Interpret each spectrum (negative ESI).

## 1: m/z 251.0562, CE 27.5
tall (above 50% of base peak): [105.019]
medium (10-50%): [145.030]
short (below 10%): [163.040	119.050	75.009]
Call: Likely formula C12H12O6 ([M-H]-, ion C12H11O6-). Class: Cinnamic acids and derivatives.
Annotated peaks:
  75.009 = C2H3O3-
  105.019 = C3H5O4-
  119.050 = C8H7O-
  145.030 = C9H5O2-
  163.040 = C9H7O3- (loss of C3H4O3)
Candidates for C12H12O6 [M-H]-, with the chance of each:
  O=C(C=Cc1ccc(O)cc1)OC(CO)C(=O)O: 0.28
  O=C(C=Cc1ccc(O)cc1)OC(=O)C(O)CO (in silico): 0.03
  something else: 0.69

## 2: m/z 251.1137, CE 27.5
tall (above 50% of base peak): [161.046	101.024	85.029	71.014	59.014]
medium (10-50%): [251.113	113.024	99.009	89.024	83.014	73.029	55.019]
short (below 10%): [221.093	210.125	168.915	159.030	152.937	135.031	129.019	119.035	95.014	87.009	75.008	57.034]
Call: Ion formula C10H19O7-; adduct and structure open.
Annotated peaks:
  55.019 = C3H3O-
  57.034 = C3H5O-
  59.014 = C2H3O2-
  71.014 = C3H3O2-
  73.029 = C3H5O2-
  83.014 = C4H3O2-
  85.029 = C4H5O2-
  87.009 = C3H3O3-
  89.024 = C3H5O3-
  95.014 = C5H3O2-
  99.009 = C4H3O3-
  101.024 = C4H5O3-
  113.024 = C5H5O3-
  119.035 = C4H7O4-
  161.046 = C6H9O5- (loss of C4H10O2)
  251.113 = precursor

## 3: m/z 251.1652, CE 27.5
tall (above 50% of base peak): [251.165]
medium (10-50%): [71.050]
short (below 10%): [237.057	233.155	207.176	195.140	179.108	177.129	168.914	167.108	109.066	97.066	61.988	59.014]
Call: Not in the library, but it fragments like FA 18:3;O offset by -42.0470 = -C3H6. That gives C15H24O3 ([M-H]-). Suggests C3H6 fewer (shorter chain). The scaffold is a hypothesis. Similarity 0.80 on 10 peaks.
Annotated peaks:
  59.014 = C2H3O2-
  71.050 = C4H7O-
  97.066 = C6H9O-
  109.066 = C7H9O-
  167.108 = C10H15O2- (loss of C5H8O)
  177.129 = C12H17O- (loss of C3H6O2)
  179.108 = C11H15O2- (loss of C4H8O)
  195.140 = C12H19O2- (loss of C3H4O)
  207.176 = C14H23O- (loss of CO2)
  233.155 = C15H21O2- (loss of H2O)
  251.165 = precursor

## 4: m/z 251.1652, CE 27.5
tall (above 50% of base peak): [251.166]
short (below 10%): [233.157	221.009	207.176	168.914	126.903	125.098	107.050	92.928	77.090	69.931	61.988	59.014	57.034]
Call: Ion formula C15H23O3-; adduct and structure open.
Annotated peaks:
  57.034 = C3H5O-
  59.014 = C2H3O2-
  107.050 = C7H7O-
  125.098 = C8H13O-
  207.176 = C14H23O- (loss of CO2)
  251.166 = precursor

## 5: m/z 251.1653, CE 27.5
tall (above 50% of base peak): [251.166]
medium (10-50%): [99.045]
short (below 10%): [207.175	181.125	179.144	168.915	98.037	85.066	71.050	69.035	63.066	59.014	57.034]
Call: Likely formula C15H24O3 ([M-H]-, ion C15H23O3-).
Annotated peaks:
  57.034 = C3H5O-
  59.014 = C2H3O2-
  69.035 = C4H5O-
  71.050 = C4H7O-
  85.066 = C5H9O-
  99.045 = C5H7O2-
  179.144 = C12H19O- (loss of C3H4O2)
  181.125 = C11H17O2- (loss of C4H6O)
  207.175 = C14H23O- (loss of CO2)
  251.166 = precursor

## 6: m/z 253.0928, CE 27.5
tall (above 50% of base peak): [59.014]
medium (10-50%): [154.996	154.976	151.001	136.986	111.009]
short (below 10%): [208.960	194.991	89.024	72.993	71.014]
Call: Likely formula C9H18O8 ([M-H]-, ion C9H17O8-).
Annotated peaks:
  59.014 = C2H3O2-
  72.993 = C2HO3-
  111.009 = C5H3O3-
Candidates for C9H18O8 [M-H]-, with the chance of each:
  2-(alpha-galactosyl)glycerol, OCC(CO)OC1OC(CO)C(O)C(O)C1O: 0.47
  6-(1,2,3-trihydroxybutyl)oxane-2,3,4,5-tetrol, CC(O)C(O)C(O)C1OC(O)C(O)C(O)C1O: 0.14
  2-(1,1-dihydroxypropoxy)-6-(hydroxymethyl)oxane-3,4,5-triol, CCC(O)(O)OC1OC(CO)C(O)C(O)C1O: 0.04
  something else: 0.35

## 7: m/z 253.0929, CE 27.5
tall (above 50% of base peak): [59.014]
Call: Likely formula C9H18O8 ([M-H]-, ion C9H17O8-).
Annotated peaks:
  59.014 = C2H3O2-

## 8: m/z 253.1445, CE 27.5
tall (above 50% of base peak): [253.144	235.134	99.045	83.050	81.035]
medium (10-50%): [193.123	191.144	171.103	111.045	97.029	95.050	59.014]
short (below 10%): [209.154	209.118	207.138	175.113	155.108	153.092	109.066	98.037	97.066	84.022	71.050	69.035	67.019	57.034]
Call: Ion formula C14H21O4-; adduct and structure open.
Annotated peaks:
  57.034 = C3H5O-
  59.014 = C2H3O2-
  67.019 = C4H3O-
  69.035 = C4H5O-
  71.050 = C4H7O-
  81.035 = C5H5O-
  83.050 = C5H7O-
  95.050 = C6H7O-
  97.029 = C5H5O2-
  97.066 = C6H9O-
  99.045 = C5H7O2-
  109.066 = C7H9O-
  111.045 = C6H7O2-
  155.108 = C9H15O2- (loss of C5H6O2)
  171.103 = C9H15O3- (loss of C5H6O)
  191.144 = C13H19O- (loss of CH2O3)
  193.123 = C12H17O2- (loss of C2H4O2)
  207.138 = C13H19O2- (loss of CH2O2)
  209.118 = C12H17O3- (loss of C2H4O)
  209.154 = C13H21O2- (loss of CO2)
  235.134 = C14H19O3- (loss of H2O)
  253.144 = precursor

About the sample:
Study organism: Sagittaria trifolia
Acquired on: Q Exactive
Title: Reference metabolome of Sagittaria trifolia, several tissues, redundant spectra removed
